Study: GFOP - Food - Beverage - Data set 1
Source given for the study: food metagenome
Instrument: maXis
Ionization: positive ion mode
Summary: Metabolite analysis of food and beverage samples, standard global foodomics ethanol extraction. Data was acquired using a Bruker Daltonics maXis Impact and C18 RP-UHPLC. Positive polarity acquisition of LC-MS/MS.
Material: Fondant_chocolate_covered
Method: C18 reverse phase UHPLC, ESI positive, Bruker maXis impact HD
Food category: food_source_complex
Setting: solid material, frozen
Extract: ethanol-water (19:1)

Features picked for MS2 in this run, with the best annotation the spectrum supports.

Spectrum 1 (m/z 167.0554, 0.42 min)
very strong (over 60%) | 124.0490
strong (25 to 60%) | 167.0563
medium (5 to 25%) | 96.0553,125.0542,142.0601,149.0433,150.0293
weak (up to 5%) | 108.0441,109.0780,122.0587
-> Ion C6H7N4O2+, likely [M+H]+ of C6H6N4O2; structure open.
Annotated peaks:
  96.0553 = C4H6N3+ loss of C2HNO2
  124.0490 = C5H6N3O+ loss of HNCO
  150.0293 = C6H4N3O2+ loss of NH3
  167.0563 = C6H7N4O2+ precursor
Candidates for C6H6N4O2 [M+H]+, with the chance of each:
  7-methylxanthine, Cn1cnc2nc(O)nc(O)c21 (0.12)
  Cn1c(O)nc(O)c2ncnc1-2 (in silico) (0.05)
  not listed (0.83)

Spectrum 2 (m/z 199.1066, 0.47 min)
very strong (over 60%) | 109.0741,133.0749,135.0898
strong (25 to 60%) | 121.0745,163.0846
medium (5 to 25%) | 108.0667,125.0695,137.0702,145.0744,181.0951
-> Ion C9H15N2O3+, likely [M+H]+ of C9H14N2O3; structure open.
Annotated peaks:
  108.0667 = C6H8N2+•
  109.0741 = C6H9N2+ loss of C3H6O3
  121.0745 = C7H9N2+ loss of C2H6O3
  125.0695 = C6H9N2O+ loss of C3H6O2
  133.0749 = C8H9N2+ loss of CH6O3
  135.0898 = C8H11N2+ loss of CH2O2 + H2O
  137.0702 = C7H9N2O+ loss of C2H6O2
  145.0744 = C9H9N2+ loss of 3 H2O
  163.0846 = C9H11N2O+ loss of 2 H2O
  181.0951 = C9H13N2O2+ loss of H2O
Candidates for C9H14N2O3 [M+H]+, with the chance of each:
  2-Methyl-3-(2',3',4'-trihydroxybutyl)pyrazine, Cc1nccnc1CC(O)C(O)CO (0.36)
  4-(6-methylpyrazin-2-yl)butane-1,2,3-triol, Cc1cncc(CC(O)C(O)CO)n1 (0.17)
  not listed (0.47)

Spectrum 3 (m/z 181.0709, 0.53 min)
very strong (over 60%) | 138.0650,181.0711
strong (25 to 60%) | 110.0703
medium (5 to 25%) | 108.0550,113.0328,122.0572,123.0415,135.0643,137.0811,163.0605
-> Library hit: Theobromine; C7H8N4O2; [M+H]+; Cn1cnc2c1c(=O)[nH]c(=O)n2C.
Annotated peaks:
  108.0550 = C5H6N3+ loss of C2H3NO2
  110.0703 = C5H8N3+ loss of C2HNO2
  113.0328 = C4H5N2O2+ loss of C3H4N2
  122.0572 = C5H6N4+•
  135.0643 = C6H7N4+ loss of CH2O2
  137.0811 = C6H9N4+ loss of CO2
  138.0650 = C6H8N3O+ loss of HNCO
  163.0605 = C7H7N4O+ loss of H2O
  181.0711 = C7H9N4O2+ precursor

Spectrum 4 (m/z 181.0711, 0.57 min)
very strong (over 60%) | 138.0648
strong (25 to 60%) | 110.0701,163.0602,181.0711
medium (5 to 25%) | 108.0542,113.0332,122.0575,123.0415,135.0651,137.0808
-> Level 2: Theobromine | C7H8N4O2 | [M+H]+ | Cn1cnc2c1c(=O)[nH]c(=O)n2C.
Annotated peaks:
  108.0542 = C5H6N3+ loss of C2H3NO2
  110.0701 = C5H8N3+ loss of C2HNO2
  113.0332 = C4H5N2O2+ loss of C3H4N2
  122.0575 = C5H6N4+•
  123.0415 = C5H5N3O+•
  135.0651 = C6H7N4+ loss of CH2O2
  137.0808 = C6H9N4+ loss of CO2
  138.0648 = C6H8N3O+ loss of HNCO
  163.0602 = C7H7N4O+ loss of H2O
  181.0711 = C7H9N4O2+ precursor

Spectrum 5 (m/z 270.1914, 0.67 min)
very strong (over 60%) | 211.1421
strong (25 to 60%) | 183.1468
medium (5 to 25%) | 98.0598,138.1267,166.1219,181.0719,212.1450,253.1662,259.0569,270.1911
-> Ion C12H24N5O2+, likely [M+H]+ of C12H23N5O2; structure open.
Annotated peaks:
  98.0598 = C5H8NO+ loss of C7H16N4O
  138.1267 = C9H16N+ loss of C3H8N4O2
  166.1219 = C10H16NO+ loss of C2H8N4O
  183.1468 = C10H19N2O+ loss of C2H5N3O
  211.1421 = C11H19N2O2+ loss of CH5N3
  270.1911 = C12H24N5O2+ precursor
Candidates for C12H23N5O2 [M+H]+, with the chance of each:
  cyclo(L-Leu-Arg), CC(C)CC1NC(=O)C(CCCNC(=N)N)NC1=O (0.44)
  CCC(C)C1NC(=O)C(CCCNC(=N)N)NC1=O (in silico) (0.07)
  not listed (0.49)

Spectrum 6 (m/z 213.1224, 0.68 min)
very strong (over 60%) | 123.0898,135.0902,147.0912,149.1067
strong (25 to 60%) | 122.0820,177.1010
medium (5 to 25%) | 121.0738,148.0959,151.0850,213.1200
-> Ion C10H17N2O3+, likely [M+H]+ of C10H16N2O3; structure open.
Annotated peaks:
  122.0820 = C7H10N2+•
  123.0898 = C7H11N2+ loss of C3H6O3
  135.0902 = C8H11N2+ loss of C2H6O3
  147.0912 = C9H11N2+ loss of CH6O3
  149.1067 = C9H13N2+ loss of CH2O2 + H2O
  151.0850 = C8H11N2O+ loss of C2H6O2
  177.1010 = C10H13N2O+ loss of 2 H2O
  213.1200 = C10H17N2O3+ precursor
Candidates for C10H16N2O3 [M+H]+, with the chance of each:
  4-(5,6-dimethylpyrazin-2-yl)butane-1,2,3-triol, Cc1ncc(CC(O)C(O)CO)nc1C (0.13)
  Cc1cnc(C)c(CC(O)C(O)CO)n1 (in silico) (0.06)
  Cc1cnc(CC(O)C(O)CO)c(C)n1 (in silico) (0.03)
  not listed (0.78)

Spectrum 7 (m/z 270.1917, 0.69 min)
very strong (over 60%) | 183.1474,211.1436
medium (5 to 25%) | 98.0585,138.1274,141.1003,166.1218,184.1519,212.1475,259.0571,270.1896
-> Ion C12H24N5O2+, likely [M+H]+ of C12H23N5O2; structure open. Class: Carboxylic acids and derivatives.
Annotated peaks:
  98.0585 = C5H8NO+ loss of C7H16N4O
  138.1274 = C9H16N+ loss of C3H8N4O2
  141.1003 = C7H13N2O+ loss of C5H11N3O
  166.1218 = C10H16NO+ loss of C2H8N4O
  183.1474 = C10H19N2O+ loss of C2H5N3O
  211.1436 = C11H19N2O2+ loss of CH5N3
  270.1896 = C12H24N5O2+ precursor
Candidates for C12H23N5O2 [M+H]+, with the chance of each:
  cyclo(L-Leu-Arg), CC(C)CC1NC(=O)C(CCCNC(=N)N)NC1=O (0.44)
  CCC(C)C1NC(=O)C(CCCNC(=N)N)NC1=O (in silico) (0.07)
  not listed (0.49)

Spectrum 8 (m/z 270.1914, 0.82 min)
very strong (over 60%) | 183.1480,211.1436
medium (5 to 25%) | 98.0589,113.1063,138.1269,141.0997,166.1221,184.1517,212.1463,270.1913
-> Ion C12H24N5O2+, likely [M+H]+ of C12H23N5O2; structure open. Class: Carboxylic acids and derivatives.
Annotated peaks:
  98.0589 = C5H8NO+ loss of C7H16N4O
  113.1063 = C6H13N2+ loss of C6H11N3O2
  138.1269 = C9H16N+ loss of C3H8N4O2
  166.1221 = C10H16NO+ loss of C2H8N4O
  183.1480 = C10H19N2O+ loss of C2H5N3O
  211.1436 = C11H19N2O2+ loss of CH5N3
  270.1913 = C12H24N5O2+ precursor
Candidates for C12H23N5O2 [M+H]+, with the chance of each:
  cyclo(L-Leu-Arg), CC(C)CC1NC(=O)C(CCCNC(=N)N)NC1=O (0.44)
  CCC(C)C1NC(=O)C(CCCNC(=N)N)NC1=O (in silico) (0.07)
  not listed (0.49)

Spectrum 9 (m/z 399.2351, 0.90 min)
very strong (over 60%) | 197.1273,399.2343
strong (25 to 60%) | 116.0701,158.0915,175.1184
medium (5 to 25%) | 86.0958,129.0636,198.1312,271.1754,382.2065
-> Ion C17H31N6O5+, likely [M+H]+ of C17H30N6O5; structure open.
Annotated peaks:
  86.0958 = C5H12N+
  116.0701 = C5H10NO2+
  158.0915 = C6H12N3O2+
  175.1184 = C6H15N4O2+
  197.1273 = C10H17N2O2+
  382.2065 = C17H28N5O5+ loss of NH3
  399.2343 = C17H31N6O5+ precursor
Candidates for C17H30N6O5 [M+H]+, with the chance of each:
  CC(C)CC(NC(=O)C1CCC(=O)N1)C(=O)NC(CCCN=C(N)N)C(=O)O (0.45)
  Pyroglutamylisoleucylarginine, CCC(C)C(NC(=O)C1CCC(=O)N1)C(=O)NC(CCCN=C(N)N)C(=O)O (0.12)
  not listed (0.43)

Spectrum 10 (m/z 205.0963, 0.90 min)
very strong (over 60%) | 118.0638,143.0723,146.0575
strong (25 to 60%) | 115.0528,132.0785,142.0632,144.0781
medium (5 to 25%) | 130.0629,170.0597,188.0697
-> Neutral formula C11H12N2O2 ([M+H]+); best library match Tryptophan, SMILES c1ccc2[nH]cc(CC(N)C(=O)O)c2c1.
Annotated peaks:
  115.0528 = C9H7+ loss of C2H6N2O2
  118.0638 = C8H8N+ from *c1c[nH]c2ccccc12
  130.0629 = C9H8N+ indolylmethyl (quinolinium)
  142.0632 = C10H8N+ loss of CH5NO2
  143.0723 = C10H9N+•
  170.0597 = C11H8NO+ loss of H2O + NH3
  188.0697 = C11H10NO2+ loss of NH3

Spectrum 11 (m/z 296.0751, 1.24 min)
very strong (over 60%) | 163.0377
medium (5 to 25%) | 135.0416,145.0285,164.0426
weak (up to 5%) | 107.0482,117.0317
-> The ion is C13H14NO7+. Class: Carboxylic acids and derivatives.
Annotated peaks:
  107.0482 = C7H7O+ loss of C6H7NO6
  117.0317 = C8H5O+ loss of C5H9NO6
  163.0377 = C9H7O3+ loss of C4H7NO4

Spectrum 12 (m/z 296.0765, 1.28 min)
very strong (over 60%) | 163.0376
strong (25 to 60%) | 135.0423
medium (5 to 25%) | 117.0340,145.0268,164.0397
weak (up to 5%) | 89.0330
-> The ion is C13H14NO7+.
Annotated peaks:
  135.0423 = C8H7O2+ loss of C5H7NO5
  145.0268 = C9H5O2+ loss of C4H9NO5
  163.0376 = C9H7O3+ loss of C4H7NO4

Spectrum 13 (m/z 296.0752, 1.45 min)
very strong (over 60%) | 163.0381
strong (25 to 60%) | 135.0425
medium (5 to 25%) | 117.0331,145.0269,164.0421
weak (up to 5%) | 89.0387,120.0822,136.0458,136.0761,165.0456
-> The ion is C13H14NO7+.
Annotated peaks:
  117.0331 = C8H5O+ loss of C5H9NO6
  135.0425 = C8H7O2+ loss of C5H7NO5
  145.0269 = C9H5O2+ loss of C4H9NO5
  163.0381 = C9H7O3+ loss of C4H7NO4

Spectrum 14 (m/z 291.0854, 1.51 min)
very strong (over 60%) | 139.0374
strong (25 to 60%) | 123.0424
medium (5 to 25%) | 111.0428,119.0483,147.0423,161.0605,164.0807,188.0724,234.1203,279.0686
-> Tentative: epicatechin (C15H14O6, [M+H]+), Oc1cc(O)c2c(c1)OC(c1ccc(O)c(O)c1)C(O)C2, or a close isomer. Alternative with the same formula: 3`,4,4`,5,7-Pentahydroxyflavan (Oc1cc(O)c2c(c1)OC(c1ccc(O)c(O)c1)CC2O).
Annotated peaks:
  111.0428 = C6H7O2+ loss of C9H8O4
  119.0483 = C8H7O+ loss of C7H8O5
  123.0424 = C7H7O2+ loss of C8H8O4
  139.0374 = C7H7O3+ loss of C8H8O3
  147.0423 = C9H7O2+ loss of C6H8O4

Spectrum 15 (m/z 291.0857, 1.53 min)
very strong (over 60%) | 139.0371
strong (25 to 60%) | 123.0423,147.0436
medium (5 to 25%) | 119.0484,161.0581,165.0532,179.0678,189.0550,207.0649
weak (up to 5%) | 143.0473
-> epicatechin, C15H14O6, [M+H]+, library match (level 2). SMILES Oc1cc(O)c2c(c1)OC(c1ccc(O)c(O)c1)C(O)C2 Ambiguous: 3`,4,4`,5,7-Pentahydroxyflavan (Oc1cc(O)c2c(c1)OC(c1ccc(O)c(O)c1)CC2O) fits too.
Annotated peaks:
  119.0484 = C8H7O+ loss of C7H8O5
  123.0423 = C7H7O2+ loss of C8H8O4
  139.0371 = C7H7O3+ loss of C8H8O3
  147.0436 = C9H7O2+ loss of C6H8O4
  161.0581 = C10H9O2+ loss of C5H6O4
  165.0532 = C9H9O3+ loss of C6H6O3
  179.0678 = C10H11O3+ loss of C5H4O3

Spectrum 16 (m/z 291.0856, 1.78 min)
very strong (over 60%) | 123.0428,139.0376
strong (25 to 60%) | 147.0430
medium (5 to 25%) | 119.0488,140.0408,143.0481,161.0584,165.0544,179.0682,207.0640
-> epicatechin, C15H14O6, [M+H]+, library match (level 2). SMILES Oc1cc(O)c2c(c1)OC(c1ccc(O)c(O)c1)C(O)C2 Ambiguous: 3`,4,4`,5,7-Pentahydroxyflavan (Oc1cc(O)c2c(c1)OC(c1ccc(O)c(O)c1)CC2O) fits too.
Annotated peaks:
  119.0488 = C8H7O+ loss of C7H8O5
  123.0428 = C7H7O2+ loss of C8H8O4
  139.0376 = C7H7O3+ loss of C8H8O3
  143.0481 = C10H7O+ loss of C5H8O5
  147.0430 = C9H7O2+ loss of C6H8O4
  161.0584 = C10H9O2+ loss of C5H6O4
  179.0682 = C10H11O3+ loss of C5H4O3
  207.0640 = C11H11O4+ loss of C4H4O2

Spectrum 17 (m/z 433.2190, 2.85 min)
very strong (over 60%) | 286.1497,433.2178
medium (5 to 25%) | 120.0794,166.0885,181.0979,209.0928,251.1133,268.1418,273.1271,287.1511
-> Ion C20H29N6O5+, likely [M+H]+ of C20H28N6O5; structure open.
Annotated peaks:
  120.0794 = C8H10N+
  209.0928 = C13H11N3+•
  268.1418 = C16H18N3O+ loss of C4H11N3O4
  273.1271 = C9H17N6O4+ loss of C11H12O
  433.2178 = C20H29N6O5+ precursor
Candidates, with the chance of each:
  N=C(N)NCCCC(NC(=O)C1CCC(=O)N1)C(=O)NC(Cc1ccccc1)C(=O)O as [M+H]+ (in silico) (0.14)
  Glu-Arg-Phe, NC(N)=NCCCC(NC(=O)C(N)CCC(=O)O)C(=O)NC(Cc1ccccc1)C(=O)O as [M+H-H2O]+ (0.04)
  not listed (0.82)

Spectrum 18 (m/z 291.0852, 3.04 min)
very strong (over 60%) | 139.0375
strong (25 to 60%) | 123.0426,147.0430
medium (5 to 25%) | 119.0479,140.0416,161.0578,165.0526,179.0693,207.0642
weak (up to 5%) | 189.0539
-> Putatively epicatechin (C15H14O6, [M+H]+): O1c2cc(O)cc(O)c2CC(O)C1c1ccc(O)c(O)c1 Could also be 3`,4,4`,5,7-Pentahydroxyflavan (Oc1cc(O)c2c(c1)OC(c1ccc(O)c(O)c1)CC2O).
Annotated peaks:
  119.0479 = C8H7O+ loss of C7H8O5
  123.0426 = C7H7O2+ loss of C8H8O4
  139.0375 = C7H7O3+ loss of C8H8O3
  147.0430 = C9H7O2+ loss of C6H8O4
  161.0578 = C10H9O2+ loss of C5H6O4
  165.0526 = C9H9O3+ loss of C6H6O3
  179.0693 = C10H11O3+ loss of C5H4O3
  189.0539 = C11H9O3+ loss of C4H6O3
  207.0642 = C11H11O4+ loss of C4H4O2

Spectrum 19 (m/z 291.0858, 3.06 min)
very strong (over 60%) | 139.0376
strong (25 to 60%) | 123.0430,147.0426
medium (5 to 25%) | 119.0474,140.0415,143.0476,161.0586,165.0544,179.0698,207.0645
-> [M+H]+ of epicatechin (C15H14O6); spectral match. Oc1cc(O)c2c(c1)OC(c1ccc(O)c(O)c1)C(O)C2 Could also be 3`,4,4`,5,7-Pentahydroxyflavan (Oc1cc(O)c2c(c1)OC(c1ccc(O)c(O)c1)CC2O).
Annotated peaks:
  119.0474 = C8H7O+ loss of C7H8O5
  123.0430 = C7H7O2+ loss of C8H8O4
  139.0376 = C7H7O3+ loss of C8H8O3
  143.0476 = C10H7O+ loss of C5H8O5
  147.0426 = C9H7O2+ loss of C6H8O4
  161.0586 = C10H9O2+ loss of C5H6O4
  179.0698 = C10H11O3+ loss of C5H4O3
  207.0645 = C11H11O4+ loss of C4H4O2

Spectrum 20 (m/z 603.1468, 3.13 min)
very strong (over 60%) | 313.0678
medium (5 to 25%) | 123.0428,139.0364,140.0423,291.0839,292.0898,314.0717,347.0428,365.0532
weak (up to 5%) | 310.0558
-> The ion is C30H28NaO12+.
Annotated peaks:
  123.0428 = C7H7O2+
  139.0364 = C5H8NaO3+
  291.0839 = C15H15O6+
  313.0678 = C17H13O6+

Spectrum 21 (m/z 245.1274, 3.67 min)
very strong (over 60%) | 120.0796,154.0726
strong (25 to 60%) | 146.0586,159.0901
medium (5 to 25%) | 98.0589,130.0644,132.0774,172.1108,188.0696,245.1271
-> The ion is C14H17N2O2+. Class: Carboxylic acids and derivatives.
Annotated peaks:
  98.0589 = C5H8NO+ loss of C9H9NO
  120.0796 = C8H10N+ loss of C6H7NO2
  130.0644 = C9H8N+ loss of C5H9NO2
  146.0586 = C9H8NO+ loss of C5H9NO
  154.0726 = C7H10N2O2+•
  159.0901 = C10H11N2+ loss of C4H6O2
  172.1108 = C12H14N+ loss of C2H3NO2
  188.0696 = C11H10NO2+ loss of C3H7N
  245.1271 = C14H17N2O2+ precursor

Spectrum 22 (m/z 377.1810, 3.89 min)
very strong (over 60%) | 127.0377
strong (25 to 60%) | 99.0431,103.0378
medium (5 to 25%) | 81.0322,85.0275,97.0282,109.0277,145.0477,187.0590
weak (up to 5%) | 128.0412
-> The ion is C17H29O9+.
Annotated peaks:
  81.0322 = C5H5O+
  85.0275 = C4H5O2+
  97.0282 = C5H5O2+
  99.0431 = C5H7O2+
  103.0378 = C4H7O3+
  109.0277 = C6H5O2+
  127.0377 = C6H7O3+
  145.0477 = C6H9O4+
  187.0590 = C8H11O5+ loss of C9H18O4
Candidates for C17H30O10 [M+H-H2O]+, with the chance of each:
  CCCC(C)OC1OC(COC(=O)CC(C)(O)CC(=O)O)C(O)C(O)C1O (0.11)
  not listed (0.89)

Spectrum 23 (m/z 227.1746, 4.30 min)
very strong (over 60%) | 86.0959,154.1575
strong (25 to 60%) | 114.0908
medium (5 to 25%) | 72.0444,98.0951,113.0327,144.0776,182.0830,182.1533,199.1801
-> The ion is C12H23N2O2+.
Annotated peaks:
  72.0444 = C3H6NO+ loss of C9H17NO
  86.0959 = C5H12N+ loss of C7H11NO2
  98.0951 = C6H12N+ loss of C6H11NO2
  113.0327 = C4H5N2O2+ loss of C8H18
  114.0908 = C6H12NO+ loss of C6H11NO
  154.1575 = C10H20N+ loss of C2H3NO2
  182.1533 = C11H20NO+ loss of CH3NO
  199.1801 = C11H23N2O+ loss of CO

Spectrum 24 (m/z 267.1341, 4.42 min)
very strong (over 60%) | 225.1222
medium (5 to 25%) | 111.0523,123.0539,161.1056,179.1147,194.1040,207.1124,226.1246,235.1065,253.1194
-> Ion C13H19N2O4+, likely [M+H]+ of C13H18N2O4; structure open.
Annotated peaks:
  123.0539 = C6H7N2O+ loss of C7H12O3
  161.1056 = C10H13N2+ loss of C3H6O4
  207.1124 = C11H15N2O2+ loss of C2H4O2
  225.1222 = C11H17N2O3+ loss of C2H2O
  235.1065 = C12H15N2O3+ loss of CH4O
Candidates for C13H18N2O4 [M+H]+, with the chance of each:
  COC(=O)c1cc(NC(CC(C)C)C(=O)O)ccn1 (0.20)
  COC(=O)c1ccc(NC(CC(C)C)C(=O)O)cn1 (in silico) (0.17)
  not listed (0.63)

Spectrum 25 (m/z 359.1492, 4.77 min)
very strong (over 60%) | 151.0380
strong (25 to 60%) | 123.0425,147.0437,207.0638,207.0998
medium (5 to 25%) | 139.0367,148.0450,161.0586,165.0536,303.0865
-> Ion C20H23O6+, likely [M+H]+ of C20H22O6; structure open.
Annotated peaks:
  123.0425 = C7H7O2+
  139.0367 = C7H7O3+
  147.0437 = C9H7O2+
  151.0380 = C8H7O3+
  161.0586 = C10H9O2+ loss of C10H14O4
  165.0536 = C9H9O3+ loss of C11H14O3
  207.0638 = C11H11O4+ loss of C9H12O2
  207.0998 = C12H15O3+ loss of C8H8O3
Candidates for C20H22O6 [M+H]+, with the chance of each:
  8-Prenylcatechin, CC(C)=CCc1c(O)cc(O)c2c1OC(c1ccc(O)c(O)c1)C(O)C2 (0.08)
  6-Prenylcatechin, CC(C)=CCc1c(O)cc2c(c1O)CC(O)C(c1ccc(O)c(O)c1)O2 (0.04)
  not listed (0.88)

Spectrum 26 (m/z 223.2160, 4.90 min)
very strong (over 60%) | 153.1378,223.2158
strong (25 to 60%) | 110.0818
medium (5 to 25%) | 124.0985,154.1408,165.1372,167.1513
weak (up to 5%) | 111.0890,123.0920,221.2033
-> Ion C14H27N2+, likely [M+H]+ of C14H26N2; structure open.
Annotated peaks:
  153.1378 = C9H17N2+ loss of C5H10
  165.1372 = C10H17N2+ loss of C4H10
  223.2158 = C14H27N2+ precursor

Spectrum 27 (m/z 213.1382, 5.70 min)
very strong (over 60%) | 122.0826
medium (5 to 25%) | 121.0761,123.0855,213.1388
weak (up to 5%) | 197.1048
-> Ion C14H17N2+, likely [M+H]+ of C14H16N2; structure open.
Annotated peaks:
  121.0761 = C7H9N2+ loss of C7H8
  122.0826 = C7H10N2+•
  197.1048 = C13H13N2+ loss of CH4
  213.1388 = C14H17N2+ precursor
Candidates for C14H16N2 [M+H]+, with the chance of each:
  3,5-dimethyl-2-(2-phenylethyl)pyrazine, Cc1cnc(CCc2ccccc2)c(C)n1 (0.09)
  2,5-dimethyl-3-(2-phenylethyl)pyrazine, Cc1cnc(C)c(CCc2ccccc2)n1 (in silico) (0.03)
  not listed (0.88)

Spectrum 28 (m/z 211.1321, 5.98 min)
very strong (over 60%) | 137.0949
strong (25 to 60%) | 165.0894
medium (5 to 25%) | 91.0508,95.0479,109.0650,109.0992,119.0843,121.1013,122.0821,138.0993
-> Ion C12H19O3+, likely [M+H]+ of C12H18O3; structure open.
Annotated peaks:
  95.0479 = C6H7O+ loss of C6H12O2
  109.0650 = C7H9O+ loss of C5H10O2
  109.0992 = C8H13+ loss of C4H6O3
  119.0843 = C9H11+ loss of C3H8O3
  137.0949 = C9H13O+ loss of C3H6O2
  165.0894 = C10H13O2+ loss of C2H6O

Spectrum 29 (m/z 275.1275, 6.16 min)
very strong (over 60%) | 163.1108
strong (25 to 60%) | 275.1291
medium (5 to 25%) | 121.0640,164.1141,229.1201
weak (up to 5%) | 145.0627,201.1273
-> The ion is C16H19O4+.
Annotated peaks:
  121.0640 = C8H9O+ loss of C8H10O3
  145.0627 = C10H9O+ loss of C6H10O3
  163.1108 = C11H15O+ loss of C5H4O3
  229.1201 = C15H17O2+ loss of CH2O2

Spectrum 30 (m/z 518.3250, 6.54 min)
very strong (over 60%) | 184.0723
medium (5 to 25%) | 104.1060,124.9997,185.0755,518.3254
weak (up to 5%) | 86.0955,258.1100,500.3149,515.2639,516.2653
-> Lipid: LPC 18:3 (C26H48NO7P, [M+H]+).
Annotated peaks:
  86.0955 = C5H12N+
  104.1060 = C5H14NO+
  124.9997 = C2H6O4P+
  184.0723 = C5H15NO4P+
  518.3254 = C26H49NO7P+ precursor

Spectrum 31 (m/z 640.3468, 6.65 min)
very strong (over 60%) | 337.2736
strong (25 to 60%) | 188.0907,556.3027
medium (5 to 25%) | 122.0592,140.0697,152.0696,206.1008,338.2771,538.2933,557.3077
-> Ion C29H55NO12P+, likely [M+H]+ of C29H54NO12P; structure open.
Annotated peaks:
  122.0592 = C7H8NO+
  140.0697 = C7H10NO2+
  152.0696 = C8H10NO2+
  188.0907 = C8H14NO4+
  206.1008 = C8H16NO5+
  337.2736 = C24H35N+•
Candidates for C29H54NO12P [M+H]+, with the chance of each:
  CCCCCC=CCC=CCCCCCCCC(=O)OCC(O)COP(=O)(O)OCCNCC1(O)OCC(O)C(O)C1O (0.44)
  CCCCCC=CCC=CCCCCCCCC(=O)OC(CO)COP(=O)(O)OCCNCC1(O)OCC(O)C(O)C1O (0.27)
  Hexosyl LPE 18:2, CCCCCC=CCC=CCCCCCCCC(=O)OC(CO)COP(=O)(O)OCCNC1OC(CO)C(O)C(O)C1O (0.06)
  not listed (0.23)

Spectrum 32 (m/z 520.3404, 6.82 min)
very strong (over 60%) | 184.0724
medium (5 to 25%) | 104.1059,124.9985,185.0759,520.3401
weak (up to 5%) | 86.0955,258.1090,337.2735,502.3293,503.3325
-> Level 3: LPC 18:2 | C26H50NO7P | [M+H]+.
Annotated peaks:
  104.1059 = C5H14NO+
  124.9985 = C2H6O4P+
  184.0724 = C5H15NO4P+
  520.3401 = C26H51NO7P+ precursor

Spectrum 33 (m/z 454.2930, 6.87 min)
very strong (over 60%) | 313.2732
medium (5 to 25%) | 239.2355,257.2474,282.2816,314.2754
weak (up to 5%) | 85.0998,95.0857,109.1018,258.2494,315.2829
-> LPE 16:0, C21H44NO7P, [M+H]+; lysophosphatidylethanolamine by its class-specific fragments.
Annotated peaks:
  85.0998 = C6H13+
  239.2355 = C16H31O+
  313.2732 = C19H37O3+ loss of C2H8NO4P

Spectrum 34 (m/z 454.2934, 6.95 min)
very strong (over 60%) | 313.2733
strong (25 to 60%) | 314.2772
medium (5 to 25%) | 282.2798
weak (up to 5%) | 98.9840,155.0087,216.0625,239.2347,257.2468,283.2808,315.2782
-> Lipid: LPE 16:0 (C21H44NO7P, [M+H]+).
Annotated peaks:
  155.0087 = C3H8O5P+
  239.2347 = C16H31O+

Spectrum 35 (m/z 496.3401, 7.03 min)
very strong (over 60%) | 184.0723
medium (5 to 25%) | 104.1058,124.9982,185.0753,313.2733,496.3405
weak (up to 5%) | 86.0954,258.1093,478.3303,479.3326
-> [M+H]+ of LPC 16:0, C24H50NO7P (rule-based lipid annotation).
Annotated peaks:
  86.0954 = C5H12N+
  104.1058 = C5H14NO+
  124.9982 = C2H6O4P+
  184.0723 = C5H15NO4P+
  496.3405 = C24H51NO7P+ precursor

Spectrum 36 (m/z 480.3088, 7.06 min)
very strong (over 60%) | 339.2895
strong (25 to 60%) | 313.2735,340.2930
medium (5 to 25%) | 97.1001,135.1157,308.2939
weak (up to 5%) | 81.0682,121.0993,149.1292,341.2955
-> Fragments are those of a lysophosphatidylethanolamine. Mass fits LPE 18:1, C23H46NO7P, as [M+H]+.
Annotated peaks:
  81.0682 = C6H9+
  97.1001 = C7H13+
  135.1157 = C10H15+
  308.2939 = C20H38NO+ loss of C3H9O6P
  313.2735 = C22H35N+•

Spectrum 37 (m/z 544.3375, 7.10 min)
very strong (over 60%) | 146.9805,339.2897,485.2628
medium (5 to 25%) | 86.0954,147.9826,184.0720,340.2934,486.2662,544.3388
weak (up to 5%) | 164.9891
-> Ion C26H52NNaO7P+, likely [M+Na]+ of C26H52NO7P; structure open.
Annotated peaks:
  86.0954 = C5H12N+
  146.9805 = C2H5NaO4P+
  339.2897 = C24H37N+•
  485.2628 = C23H43NaO7P+ loss of C3H9N
  544.3388 = C26H52NNaO7P+ precursor

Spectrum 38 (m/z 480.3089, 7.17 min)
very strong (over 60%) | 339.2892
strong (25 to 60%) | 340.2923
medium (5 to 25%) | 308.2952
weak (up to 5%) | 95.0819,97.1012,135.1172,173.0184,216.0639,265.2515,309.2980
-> Lipid: LPE 18:1 (C23H46NO7P, [M+H]+). The chain is known only by its carbons and double bonds.
